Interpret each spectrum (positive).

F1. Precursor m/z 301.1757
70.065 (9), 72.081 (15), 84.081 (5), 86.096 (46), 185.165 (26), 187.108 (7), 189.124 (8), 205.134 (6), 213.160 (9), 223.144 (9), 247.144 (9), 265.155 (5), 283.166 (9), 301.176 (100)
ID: The ion is C14H25N2O5+. Elutes at 0.7 min.
Peak formulas, by exact mass: 70.065: C4H8N+ | 72.081: C4H10N+ | 84.081: C5H10N+ | 86.096: C5H12N+ | 185.165: C10H21N2O+ (loss of C4H4O4) | 187.108: C8H15N2O3+ (loss of C6H10O2) | 189.124: C8H17N2O3+ (loss of C6H8O2) | 205.134: C12H17N2O+ (loss of C2H8O4) | 213.160: C11H21N2O2+ (loss of C3H4O3) | 223.144: C12H19N2O2+ (loss of C2H6O3) | 247.144: C14H19N2O2+ (loss of 3 H2O) | 265.155: C14H21N2O3+ (loss of 2 H2O) | 283.166: C14H23N2O4+ (loss of H2O) | 301.176: C14H25N2O5+ (precursor)

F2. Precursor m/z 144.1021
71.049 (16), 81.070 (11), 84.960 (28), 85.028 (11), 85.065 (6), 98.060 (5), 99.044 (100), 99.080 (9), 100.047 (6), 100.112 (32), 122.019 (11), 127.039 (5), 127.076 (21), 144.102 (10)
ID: Tentative composition C7H14NO2+. Elutes at 0.7 min.
Peak formulas, by exact mass: 71.049: C4H7O+ (loss of C3H7NO) | 81.070: C6H9+ (loss of CH5NO2) | 85.028: C4H5O2+ (loss of C3H9N) | 85.065: C5H9O+ (loss of C2H5NO) | 98.060: C5H8NO+ (loss of C2H6O) | 99.044: C5H7O2+ (loss of C2H7N) | 99.080: C6H11O+ (loss of CH3NO) | 100.112: C6H14N+ (loss of CO2) | 127.076: C7H11O2+ (loss of NH3) | 144.102: C7H14NO2+ (precursor)

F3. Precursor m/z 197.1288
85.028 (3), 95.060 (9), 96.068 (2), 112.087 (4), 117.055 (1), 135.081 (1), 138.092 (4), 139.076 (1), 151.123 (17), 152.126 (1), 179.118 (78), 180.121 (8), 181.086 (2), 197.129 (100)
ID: Tentative composition C10H17N2O2+. Elutes at 0.7 min.
Peak formulas, by exact mass: 95.060: C5H7N2+ (loss of C5H10O2) | 138.092: C8H12NO+ (loss of C2H5NO) | 151.123: C9H15N2+ (loss of CH2O2) | 179.118: C10H15N2O+ (loss of H2O) | 197.129: C10H17N2O2+ (precursor)

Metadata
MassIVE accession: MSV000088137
